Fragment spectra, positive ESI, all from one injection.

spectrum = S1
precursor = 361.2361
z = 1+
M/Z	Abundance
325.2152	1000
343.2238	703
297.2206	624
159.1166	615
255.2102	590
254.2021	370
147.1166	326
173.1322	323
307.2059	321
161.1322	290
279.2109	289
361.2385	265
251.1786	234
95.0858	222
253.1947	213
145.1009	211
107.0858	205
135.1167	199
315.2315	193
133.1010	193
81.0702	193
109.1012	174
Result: Composition C22H33O4+; not identified further. Eluted at 616 s.
Peak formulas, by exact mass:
  81.0702 = C6H9+
  95.0858 = C7H11+
  107.0858 = C8H11+
  109.1012 = C8H13+
  133.1010 = C10H13+
  135.1167 = C10H15+
  145.1009 = C11H13+
  147.1166 = C11H15+
  159.1166 = C12H15+
  161.1322 = C12H17+
  173.1322 = C13H17+ loss of C9H16O4
  251.1786 = C19H23+ loss of C3H10O4
  253.1947 = C19H25+ loss of C3H8O4
  254.2021 = C19H26+•
  255.2102 = C19H27+ loss of C3H6O4
  279.2109 = C21H27+ loss of CH6O4
  297.2206 = C21H29O+ loss of CH2O2 + H2O
  307.2059 = C22H27O+ loss of 3 H2O
  315.2315 = C21H31O2+ loss of CH2O2
  325.2152 = C22H29O2+ loss of 2 H2O
  361.2385 = C22H33O4+ (precursor)

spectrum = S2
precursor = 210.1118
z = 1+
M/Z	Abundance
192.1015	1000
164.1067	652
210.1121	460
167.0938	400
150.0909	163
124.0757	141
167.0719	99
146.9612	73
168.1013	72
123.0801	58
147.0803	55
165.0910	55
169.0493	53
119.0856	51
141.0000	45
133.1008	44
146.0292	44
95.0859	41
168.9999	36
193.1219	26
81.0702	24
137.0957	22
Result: Likely formula C11H15NO3 ([M+H]+, ion C11H16NO3+). Eluted at 617 s.
Peak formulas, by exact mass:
  95.0859 = C7H11+ loss of C4H5NO3
  119.0856 = C9H11+ loss of C2H5NO3
  123.0801 = C8H11O+ loss of C3H5NO2
  124.0757 = C7H10NO+ loss of C4H6O2
  133.1008 = C10H13+ loss of CH3NO3
  147.0803 = C10H11O+ loss of CH5NO2
  150.0909 = C9H12NO+ loss of C2H4O2
  164.1067 = C10H14NO+ loss of CH2O2
  165.0910 = C10H13O2+ loss of CH3NO
  167.0938 = C9H13NO2+•
  168.1013 = C9H14NO2+ loss of C2H2O
  192.1015 = C11H14NO2+ loss of H2O
  210.1121 = C11H16NO3+ (precursor)

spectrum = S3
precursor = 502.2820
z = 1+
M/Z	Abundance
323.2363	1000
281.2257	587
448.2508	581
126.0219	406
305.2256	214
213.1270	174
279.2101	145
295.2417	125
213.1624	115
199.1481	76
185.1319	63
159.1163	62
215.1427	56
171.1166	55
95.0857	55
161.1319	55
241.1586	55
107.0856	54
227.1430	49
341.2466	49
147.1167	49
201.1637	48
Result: [M+H]+ of C25H43NO7S; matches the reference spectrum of CC(CC(=O)NCCS(=O)(=O)O)C1CCC2C3C(O)CC4CC(O)CCC4(C)C3CC(O)C12C. Eluted at 618 s.
Peak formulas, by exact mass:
  126.0219 = C2H8NO3S+
  147.1167 = C11H15+
  159.1163 = C12H15+
  161.1319 = C12H17+
  171.1166 = C13H15+
  185.1319 = C14H17+
  199.1481 = C15H19+
  201.1637 = C15H21+
  213.1270 = C15H17O+
  215.1427 = C15H19O+
  227.1430 = C16H19O+
  241.1586 = C17H21O+
  295.2417 = C22H31+
  305.2256 = C23H29+ loss of C2H15NO7S
  323.2363 = C23H31O+ loss of C2H13NO6S
  341.2466 = C23H33O2+ loss of C2H11NO5S
  448.2508 = C25H38NO4S+ loss of 3 H2O

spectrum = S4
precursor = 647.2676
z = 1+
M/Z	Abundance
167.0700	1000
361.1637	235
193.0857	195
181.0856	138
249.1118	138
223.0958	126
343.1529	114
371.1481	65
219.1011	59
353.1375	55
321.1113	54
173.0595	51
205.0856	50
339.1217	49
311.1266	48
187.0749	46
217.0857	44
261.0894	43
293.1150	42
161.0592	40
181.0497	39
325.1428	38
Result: Likely formula C33H42O13 ([M+H]+, ion C33H43O13+). Eluted at 618 s.
Peak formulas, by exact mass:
  167.0700 = C9H11O3+
  173.0595 = C11H9O2+
  181.0856 = C10H13O3+
  187.0749 = C12H11O2+
  193.0857 = C11H13O3+
  205.0856 = C12H13O3+
  217.0857 = C13H13O3+
  219.1011 = C13H15O3+
  223.0958 = C12H15O4+
  249.1118 = C14H17O4+
  311.1266 = C19H19O4+
  321.1113 = C20H17O4+
  339.1217 = C20H19O5+
  343.1529 = C20H23O5+
  353.1375 = C21H21O5+
  361.1637 = C20H25O6+
  371.1481 = C21H23O6+

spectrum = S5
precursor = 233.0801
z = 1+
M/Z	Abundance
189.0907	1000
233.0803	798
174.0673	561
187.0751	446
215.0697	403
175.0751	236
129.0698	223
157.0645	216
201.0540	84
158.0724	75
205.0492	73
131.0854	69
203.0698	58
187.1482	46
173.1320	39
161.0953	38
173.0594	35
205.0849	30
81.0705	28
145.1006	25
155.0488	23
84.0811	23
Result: Composition C13H13O4+; not identified further. Eluted at 618 s.
Peak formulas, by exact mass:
  129.0698 = C10H9+ loss of C3H4O4
  131.0854 = C10H11+ loss of C3H2O4
  157.0645 = C11H9O+ loss of C2H4O3
  174.0673 = C11H10O2+•
  175.0751 = C11H11O2+ loss of C2H2O2
  187.0751 = C12H11O2+ loss of CH2O2
  189.0907 = C12H13O2+ loss of CO2
  201.0540 = C12H9O3+ loss of CH4O
  203.0698 = C12H11O3+ loss of CH2O
  205.0492 = C11H9O4+ loss of C2H4
  215.0697 = C13H11O3+ loss of H2O
  233.0803 = C13H13O4+ (precursor)

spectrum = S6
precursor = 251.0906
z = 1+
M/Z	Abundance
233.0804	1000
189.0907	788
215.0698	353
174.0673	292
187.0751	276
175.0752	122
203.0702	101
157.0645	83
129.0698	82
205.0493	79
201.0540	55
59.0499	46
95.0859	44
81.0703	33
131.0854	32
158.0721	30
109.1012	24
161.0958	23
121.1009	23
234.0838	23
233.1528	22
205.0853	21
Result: Likely formula C13H14O5 ([M+H]+, ion C13H15O5+). Eluted at 618 s.
Peak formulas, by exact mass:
  59.0499 = C3H7O+ loss of C10H8O4
  95.0859 = C7H11+ loss of C6H4O5
  129.0698 = C10H9+ loss of C3H6O5
  157.0645 = C11H9O+ loss of C2H6O4
  174.0673 = C11H10O2+•
  175.0752 = C11H11O2+ loss of C2H4O3
  187.0751 = C12H11O2+ loss of CH2O2 + H2O
  189.0907 = C12H13O2+ loss of CH2O3
  201.0540 = C12H9O3+ loss of CH6O2
  203.0702 = C12H11O3+ loss of CH4O2
  205.0493 = C11H9O4+ loss of C2H6O
  215.0698 = C13H11O3+ loss of 2 H2O
  233.0804 = C13H13O4+ loss of H2O
Possible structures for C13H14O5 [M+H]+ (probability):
  Citrinin, CC1=C2C(=COC(C)C2C)C(=O)C(C(=O)O)=C1O 6%
  Clearanol H, C=C1OC(=O)c2c(O)cc(OC)c(CO)c2C1C 4%
  none of these 90%

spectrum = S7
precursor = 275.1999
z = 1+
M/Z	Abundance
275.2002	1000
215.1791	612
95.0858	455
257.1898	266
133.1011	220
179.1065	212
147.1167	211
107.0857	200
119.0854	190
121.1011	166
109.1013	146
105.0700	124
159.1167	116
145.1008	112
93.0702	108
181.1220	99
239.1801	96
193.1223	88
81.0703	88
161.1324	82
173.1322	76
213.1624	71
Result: Composition C18H27O2+; not identified further. Eluted at 619 s.
Peak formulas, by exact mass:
  81.0703 = C6H9+ loss of C12H18O2
  93.0702 = C7H9+ loss of C11H18O2
  95.0858 = C7H11+ loss of C11H16O2
  105.0700 = C8H9+ loss of C10H18O2
  107.0857 = C8H11+ loss of C10H16O2
  109.1013 = C8H13+ loss of C10H14O2
  119.0854 = C9H11+ loss of C9H16O2
  121.1011 = C9H13+ loss of C9H14O2
  133.1011 = C10H13+ loss of C8H14O2
  145.1008 = C11H13+ loss of C7H14O2
  147.1167 = C11H15+ loss of C7H12O2
  159.1167 = C12H15+ loss of C6H12O2
  161.1324 = C12H17+ loss of C6H10O2
  173.1322 = C13H17+ loss of C5H10O2
  179.1065 = C11H15O2+ loss of C7H12
  181.1220 = C11H17O2+ loss of C7H10
  193.1223 = C12H17O2+ loss of C6H10
  215.1791 = C16H23+ loss of C2H4O2
  239.1801 = C18H23+ loss of 2 H2O
  257.1898 = C18H25O+ loss of H2O
  275.2002 = C18H27O2+ (precursor)

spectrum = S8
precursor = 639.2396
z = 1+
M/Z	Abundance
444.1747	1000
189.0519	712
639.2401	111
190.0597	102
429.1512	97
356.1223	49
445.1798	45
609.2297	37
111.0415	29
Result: Not annotated. Eluted at 619 s.

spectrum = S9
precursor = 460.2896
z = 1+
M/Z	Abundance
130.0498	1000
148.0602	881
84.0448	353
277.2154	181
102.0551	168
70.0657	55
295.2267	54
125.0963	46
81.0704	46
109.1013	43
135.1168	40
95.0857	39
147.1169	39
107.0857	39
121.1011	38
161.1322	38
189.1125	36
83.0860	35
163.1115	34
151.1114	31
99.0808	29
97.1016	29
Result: Likely formula C23H41NO8 ([M+H]+, ion C23H42NO8+). Likely class: Carboxylic acids and derivatives. Eluted at 620 s.
Peak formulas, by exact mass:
  70.0657 = C4H8N+
  81.0704 = C6H9+
  84.0448 = C4H6NO+
  102.0551 = C4H8NO2+
  109.1013 = C8H13+
  125.0963 = C8H13O+
  130.0498 = C5H8NO3+
  148.0602 = C5H10NO4+
  277.2154 = C18H29O2+ loss of C5H13NO6
  295.2267 = C18H31O3+ loss of C5H11NO5

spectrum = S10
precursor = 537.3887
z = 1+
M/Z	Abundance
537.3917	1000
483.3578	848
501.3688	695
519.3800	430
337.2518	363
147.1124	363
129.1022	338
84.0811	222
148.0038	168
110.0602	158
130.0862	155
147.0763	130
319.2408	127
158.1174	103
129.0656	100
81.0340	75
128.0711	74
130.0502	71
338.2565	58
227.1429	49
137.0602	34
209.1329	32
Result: Formula C30H52N2O6, ion [M+H]+. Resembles Lys-CA (CC(CCC(=O)NC(CCCCN)C(=O)O)C1CCC2C3C(O)CC4CC(O)CCC4(C)C3CC(O)C12C) but not peak for peak; possibly an isomer. Could also be Lys-bMCA (CC(CCC(=O)NC(CCCCN)C(=O)O)C1CCC2C3C(O)C(O)C4CC(O)CCC4(C)C3CCC12C). Eluted at 620 s.
Peak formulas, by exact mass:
  84.0811 = C5H10N+
  128.0711 = C6H10NO2+
  129.1022 = C6H13N2O+
  130.0862 = C6H12NO2+
  147.1124 = C6H15N2O2+
  209.1329 = C16H17+
  227.1429 = C16H19O+
  483.3578 = C30H47N2O3+ loss of 3 H2O
  501.3688 = C30H49N2O4+ loss of 2 H2O
  519.3800 = C30H51N2O5+ loss of H2O
  537.3917 = C30H53N2O6+ (precursor)

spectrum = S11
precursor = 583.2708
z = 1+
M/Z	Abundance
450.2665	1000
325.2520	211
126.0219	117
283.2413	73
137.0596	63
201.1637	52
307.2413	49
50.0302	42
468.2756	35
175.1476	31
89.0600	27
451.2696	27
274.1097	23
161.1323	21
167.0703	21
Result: No annotation. Eluted at 620 s.

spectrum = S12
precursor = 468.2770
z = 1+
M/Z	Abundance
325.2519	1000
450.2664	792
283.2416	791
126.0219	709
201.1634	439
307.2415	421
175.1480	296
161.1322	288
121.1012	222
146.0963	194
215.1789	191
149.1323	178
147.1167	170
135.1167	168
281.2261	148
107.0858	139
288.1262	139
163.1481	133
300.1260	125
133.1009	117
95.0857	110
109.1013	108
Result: C25H43NO6S, [M+H-H2O]+, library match (level 2). SMILES CC(CC(=O)NCCS(=O)(=O)O)C1CCC2C3C(O)CC4CC(O)CCC4(C)C3CCC12C. Eluted at 620 s.
Peak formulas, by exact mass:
  95.0857 = C7H11+
  107.0858 = C8H11+
  121.1012 = C9H13+
  126.0219 = C2H8NO3S+
  133.1009 = C10H13+
  135.1167 = C10H15+
  147.1167 = C11H15+
  149.1323 = C11H17+
  161.1322 = C12H17+
  163.1481 = C12H19+
  175.1480 = C13H19+
  201.1634 = C15H21+
  215.1789 = C16H23+
  281.2261 = C21H29+ loss of C4H13NO5S
  283.2416 = C21H31+ loss of C4H11NO5S
  288.1262 = C13H22NO4S+ loss of C12H20O
  300.1260 = C14H22NO4S+ loss of C11H20O
  307.2415 = C23H31+ loss of C2H11NO5S
  325.2519 = C23H33O+ loss of C2H9NO4S
  450.2664 = C25H40NO4S+ loss of H2O

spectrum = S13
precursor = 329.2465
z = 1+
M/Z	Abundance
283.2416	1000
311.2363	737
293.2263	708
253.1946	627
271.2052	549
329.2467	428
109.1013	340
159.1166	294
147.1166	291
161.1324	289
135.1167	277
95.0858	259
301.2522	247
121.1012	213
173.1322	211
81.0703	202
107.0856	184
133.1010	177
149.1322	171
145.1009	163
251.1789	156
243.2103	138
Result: Composition C22H33O2+; not identified further. Eluted at 621 s.
Peak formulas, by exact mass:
  81.0703 = C6H9+
  95.0858 = C7H11+
  107.0856 = C8H11+
  109.1013 = C8H13+
  121.1012 = C9H13+
  133.1010 = C10H13+ loss of C12H20O2
  135.1167 = C10H15+ loss of C12H18O2
  145.1009 = C11H13+ loss of C11H20O2
  147.1166 = C11H15+ loss of C11H18O2
  149.1322 = C11H17+ loss of C11H16O2
  159.1166 = C12H15+ loss of C10H18O2
  161.1324 = C12H17+ loss of C10H16O2
  173.1322 = C13H17+ loss of C9H16O2
  243.2103 = C18H27+ loss of C4H6O2
  251.1789 = C19H23+ loss of C3H10O2
  253.1946 = C19H25+ loss of C3H8O2
  271.2052 = C19H27O+ loss of C3H6O
  283.2416 = C21H31+ loss of CH2O2
  293.2263 = C22H29+ loss of 2 H2O
  301.2522 = C21H33O+ loss of CO
  311.2363 = C22H31O+ loss of H2O
  329.2467 = C22H33O2+ (precursor)

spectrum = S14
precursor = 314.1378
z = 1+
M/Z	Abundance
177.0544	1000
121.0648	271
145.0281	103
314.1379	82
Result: Composition C18H20NO4+; not identified further. Likely class: Phenols. Eluted at 621 s.
Peak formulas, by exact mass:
  121.0648 = C8H9O+ loss of C10H11NO3
  145.0281 = C9H5O2+ loss of C9H15NO2
  177.0544 = C10H9O3+ loss of C8H11NO
  314.1379 = C18H20NO4+ (precursor)

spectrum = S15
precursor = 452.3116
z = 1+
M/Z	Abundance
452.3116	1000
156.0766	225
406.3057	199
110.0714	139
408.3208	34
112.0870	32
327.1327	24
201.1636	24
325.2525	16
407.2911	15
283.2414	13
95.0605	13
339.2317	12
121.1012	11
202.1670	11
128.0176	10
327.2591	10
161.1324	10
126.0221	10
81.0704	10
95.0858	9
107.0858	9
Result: Likely formula C24H41N3O5 ([M+H]+, ion C24H42N3O5+). Likely class: Carboxylic acids and derivatives. Eluted at 622 s.
Peak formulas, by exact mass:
  81.0704 = C6H9+
  95.0605 = C5H7N2+
  95.0858 = C7H11+
  110.0714 = C5H8N3+
  112.0870 = C5H10N3+
  121.1012 = C9H13+
  156.0766 = C6H10N3O2+
  161.1324 = C12H17+
  201.1636 = C15H21+
  283.2414 = C21H31+ loss of C3H11N3O5
  325.2525 = C23H33O+ loss of CH9N3O4
  339.2317 = C23H31O2+ loss of CH11N3O3
  406.3057 = C23H40N3O3+ loss of CH2O2
  407.2911 = C23H39N2O4+ loss of CH3NO
  408.3208 = C23H42N3O3+ loss of CO2
  452.3116 = C24H42N3O5+ (precursor)
Possible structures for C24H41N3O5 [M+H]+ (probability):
  O=C(O)CCCCCCCCCCCCCCCCC(=O)NC(Cc1cnc[nH]1)C(=O)O (in silico) 12%
  O=C(CCCCCCCC1OC1CCCCCCCCO)NC(Cc1cnc[nH]1)C(=O)O (in silico) 4%
  none of these 84%

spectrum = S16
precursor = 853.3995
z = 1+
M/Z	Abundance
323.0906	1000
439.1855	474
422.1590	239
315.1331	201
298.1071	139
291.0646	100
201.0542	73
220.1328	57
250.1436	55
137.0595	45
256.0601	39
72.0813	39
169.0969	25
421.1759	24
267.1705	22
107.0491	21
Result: Unassigned. Eluted at 622 s.

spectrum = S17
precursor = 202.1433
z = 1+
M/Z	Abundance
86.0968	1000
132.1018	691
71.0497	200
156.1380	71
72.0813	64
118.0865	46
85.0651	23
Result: Likely formula C10H19NO3 ([M+H]+, ion C10H20NO3+). Likely class: Carboxylic acids and derivatives. Eluted at 623 s.
Peak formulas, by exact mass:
  71.0497 = C4H7O+ loss of C6H13NO2
  72.0813 = C4H10N+ loss of C6H10O3
  86.0968 = C5H12N+ loss of C5H8O3
  118.0865 = C5H12NO2+ loss of C5H8O
  132.1018 = C6H14NO2+ loss of C4H6O
  156.1380 = C9H18NO+ loss of CH2O2

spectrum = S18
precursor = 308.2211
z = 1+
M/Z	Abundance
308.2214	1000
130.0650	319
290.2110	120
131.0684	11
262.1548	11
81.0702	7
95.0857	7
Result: Composition C18H30NO3+; not identified further. Eluted at 624 s.
Peak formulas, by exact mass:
  130.0650 = C9H8N+ loss of C9H22O3
  290.2110 = C18H28NO2+ loss of H2O
  308.2214 = C18H30NO3+ (precursor)
Possible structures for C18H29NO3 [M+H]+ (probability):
  O=C(O)CC1(CN2CC3(CCCCC3)CC2=O)CCCCC1 26%
  12-(4-hydroxyanilino)dodecanoic acid, O=C(O)CCCCCCCCCCCNc1ccc(O)cc1 10%
  none of these 64%

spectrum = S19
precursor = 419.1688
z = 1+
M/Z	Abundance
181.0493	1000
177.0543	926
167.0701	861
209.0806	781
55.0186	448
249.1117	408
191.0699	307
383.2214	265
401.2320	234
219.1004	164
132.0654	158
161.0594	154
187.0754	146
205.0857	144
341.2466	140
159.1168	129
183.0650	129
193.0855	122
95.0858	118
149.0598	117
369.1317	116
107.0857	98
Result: Composition C22H27O8+; not identified further. Eluted at 624 s.
Peak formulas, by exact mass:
  55.0186 = C3H3O+
  95.0858 = C7H11+
  107.0857 = C8H11+
  149.0598 = C9H9O2+
  159.1168 = C12H15+
  161.0594 = C10H9O2+
  167.0701 = C9H11O3+
  177.0543 = C10H9O3+
  181.0493 = C9H9O4+
  183.0650 = C9H11O4+
  187.0754 = C12H11O2+
  191.0699 = C11H11O3+
  193.0855 = C11H13O3+
  205.0857 = C12H13O3+
  209.0806 = C11H13O4+
  249.1117 = C14H17O4+ loss of C8H10O4
Possible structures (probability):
  syringaresinol, COc1cc(C2OCC3C(c4cc(OC)c(O)c(OC)c4)OCC23)cc(OC)c1O as [M+H]+ 15%
  COc1cc(C2OC(c3cc(OC)c(O)c(OC)c3)C(CO)C2CO)cc(OC)c1O as [M+H-H2O]+ 5%
  none of these 80%

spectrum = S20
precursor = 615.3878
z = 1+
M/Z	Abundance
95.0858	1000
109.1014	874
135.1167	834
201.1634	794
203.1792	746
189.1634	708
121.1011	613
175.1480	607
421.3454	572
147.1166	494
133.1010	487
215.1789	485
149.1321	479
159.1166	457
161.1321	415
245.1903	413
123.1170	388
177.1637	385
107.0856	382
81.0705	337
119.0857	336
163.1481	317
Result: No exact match. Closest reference: a known compound, CC(=O)OCC1(C)C(OC(C)=O)CCC2(C)CC3CCC4=C(CC(=O)C5C4(C)CCC(OC(C)=O)C5(C)C)CC3(C)CC21 ([M+H]+ 599.3942), shifted by +15.9949 (+O). Likely C36H54O8, observed as [M+H]+. Probably an extra oxygen (hydroxylated or oxidized form); the site is not known. Eluted at 625 s.
Peak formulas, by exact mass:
  81.0705 = C6H9+
  95.0858 = C7H11+
  107.0856 = C8H11+
  109.1014 = C8H13+
  119.0857 = C9H11+
  121.1011 = C9H13+
  123.1170 = C9H15+
  133.1010 = C10H13+
  135.1167 = C10H15+
  147.1166 = C11H15+
  149.1321 = C11H17+
  159.1166 = C12H15+
  161.1321 = C12H17+
  163.1481 = C12H19+
  175.1480 = C13H19+
  177.1637 = C13H21+
  189.1634 = C14H21+
  201.1634 = C15H21+
  203.1792 = C15H23+
  215.1789 = C16H23+
  245.1903 = C17H25O+
  421.3454 = C30H45O+ loss of C6H10O7

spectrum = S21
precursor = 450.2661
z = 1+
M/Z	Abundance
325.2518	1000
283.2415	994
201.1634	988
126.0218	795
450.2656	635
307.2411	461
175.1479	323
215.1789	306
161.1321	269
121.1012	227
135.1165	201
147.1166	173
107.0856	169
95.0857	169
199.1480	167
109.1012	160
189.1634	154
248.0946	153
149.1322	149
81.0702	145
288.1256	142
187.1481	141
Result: [M+H-2H2O]+ of C25H43NO6S; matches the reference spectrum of CC(CC(=O)NCCS(=O)(=O)O)C1CCC2C3C(O)CC4CC(O)CCC4(C)C3CCC12C. Eluted at 625 s.
Peak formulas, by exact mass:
  107.0856 = C8H11+
  109.1012 = C8H13+
  121.1012 = C9H13+
  126.0218 = C2H8NO3S+
  135.1165 = C10H15+
  147.1166 = C11H15+
  149.1322 = C11H17+
  161.1321 = C12H17+
  175.1479 = C13H19+
  187.1481 = C14H19+
  189.1634 = C14H21+
  199.1480 = C15H19+
  201.1634 = C15H21+
  215.1789 = C16H23+
  248.0946 = C10H18NO4S+
  283.2415 = C21H31+ loss of C4H9NO4S
  288.1256 = C13H22NO4S+ loss of C12H18
  307.2411 = C23H31+ loss of C2H9NO4S
  325.2518 = C23H33O+ loss of C2H7NO3S
  450.2656 = C25H40NO4S+ (precursor)

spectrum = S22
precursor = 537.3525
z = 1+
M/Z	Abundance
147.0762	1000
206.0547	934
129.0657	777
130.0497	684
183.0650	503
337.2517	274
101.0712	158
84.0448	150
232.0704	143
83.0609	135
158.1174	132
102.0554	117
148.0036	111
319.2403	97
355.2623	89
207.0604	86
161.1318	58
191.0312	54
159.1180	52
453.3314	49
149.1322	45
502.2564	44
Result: Gln-CA, CC(CCC(=O)NC(CCC(N)=O)C(=O)O)C1CCC2C3C(O)CC4CC(O)CCC4(C)C3CC(O)C12C or a close isomer (C29H48N2O7, [M+H]+). Likely class: Steroids and steroid derivatives. Eluted at 626 s.
Peak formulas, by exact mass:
  83.0609 = C4H7N2+
  84.0448 = C4H6NO+
  101.0712 = C4H9N2O+
  102.0554 = C4H8NO2+
  129.0657 = C5H9N2O2+
  130.0497 = C5H8NO3+
  147.0762 = C5H11N2O3+
  149.1322 = C11H17+
  158.1174 = C8H16NO2+
  161.1318 = C12H17+
  183.0650 = C9H11O4+
  355.2623 = C24H35O2+ loss of C5H14N2O5
  453.3314 = C25H45N2O5+ loss of C4H4O2

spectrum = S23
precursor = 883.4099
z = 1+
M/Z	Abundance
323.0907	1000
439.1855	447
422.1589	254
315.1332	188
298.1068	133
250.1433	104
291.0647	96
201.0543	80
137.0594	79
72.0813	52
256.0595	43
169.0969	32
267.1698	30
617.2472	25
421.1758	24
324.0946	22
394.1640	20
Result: Not annotated. Eluted at 626 s.

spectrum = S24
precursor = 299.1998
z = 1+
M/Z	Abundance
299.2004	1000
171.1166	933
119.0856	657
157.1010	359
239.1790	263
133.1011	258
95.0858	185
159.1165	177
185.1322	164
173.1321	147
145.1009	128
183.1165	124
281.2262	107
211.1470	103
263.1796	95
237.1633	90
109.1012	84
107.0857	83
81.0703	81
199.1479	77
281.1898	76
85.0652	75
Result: Composition C20H27O2+; not identified further. Eluted at 627 s.
Peak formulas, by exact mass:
  81.0703 = C6H9+
  85.0652 = C5H9O+
  95.0858 = C7H11+
  107.0857 = C8H11+ loss of C12H16O2
  109.1012 = C8H13+ loss of C12H14O2
  119.0856 = C9H11+ loss of C11H16O2
  133.1011 = C10H13+ loss of C10H14O2
  145.1009 = C11H13+ loss of C9H14O2
  157.1010 = C12H13+ loss of C8H14O2
  159.1165 = C12H15+ loss of C8H12O2
  171.1166 = C13H15+ loss of C7H12O2
  173.1321 = C13H17+ loss of C7H10O2
  183.1165 = C14H15+ loss of C6H12O2
  185.1322 = C14H17+ loss of C6H10O2
  199.1479 = C15H19+ loss of C5H8O2
  237.1633 = C18H21+ loss of C2H6O2
  239.1790 = C18H23+ loss of C2H4O2
  263.1796 = C20H23+ loss of 2 H2O
  281.1898 = C20H25O+ loss of H2O
  299.2004 = C20H27O2+ (precursor)

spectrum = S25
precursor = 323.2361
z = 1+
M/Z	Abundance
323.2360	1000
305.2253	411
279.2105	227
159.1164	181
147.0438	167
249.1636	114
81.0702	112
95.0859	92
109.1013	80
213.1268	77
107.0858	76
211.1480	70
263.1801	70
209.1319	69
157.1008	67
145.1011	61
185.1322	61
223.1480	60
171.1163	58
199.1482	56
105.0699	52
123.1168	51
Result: Tentative composition C23H31O+. May be an in-source fragment. Eluted at 627 s.
Peak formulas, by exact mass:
  81.0702 = C6H9+
  95.0859 = C7H11+
  105.0699 = C8H9+
  107.0858 = C8H11+
  109.1013 = C8H13+
  123.1168 = C9H15+
  145.1011 = C11H13+ loss of C12H18O
  157.1008 = C12H13+ loss of C11H18O
  159.1164 = C12H15+ loss of C11H16O
  171.1163 = C13H15+ loss of C10H16O
  185.1322 = C14H17+ loss of C9H14O
  199.1482 = C15H19+ loss of C8H12O
  209.1319 = C16H17+ loss of C7H14O
  211.1480 = C16H19+ loss of C7H12O
  213.1268 = C15H17O+ loss of C8H14
  223.1480 = C17H19+ loss of C6H12O
  249.1636 = C19H21+ loss of C4H10O
  263.1801 = C20H23+ loss of C3H8O
  279.2105 = C21H27+ loss of C2H4O
  305.2253 = C23H29+ loss of H2O
  323.2360 = C23H31O+ (precursor)

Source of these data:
Organism or sample type: Mus musculus
Treatment: high-fat diet
Project: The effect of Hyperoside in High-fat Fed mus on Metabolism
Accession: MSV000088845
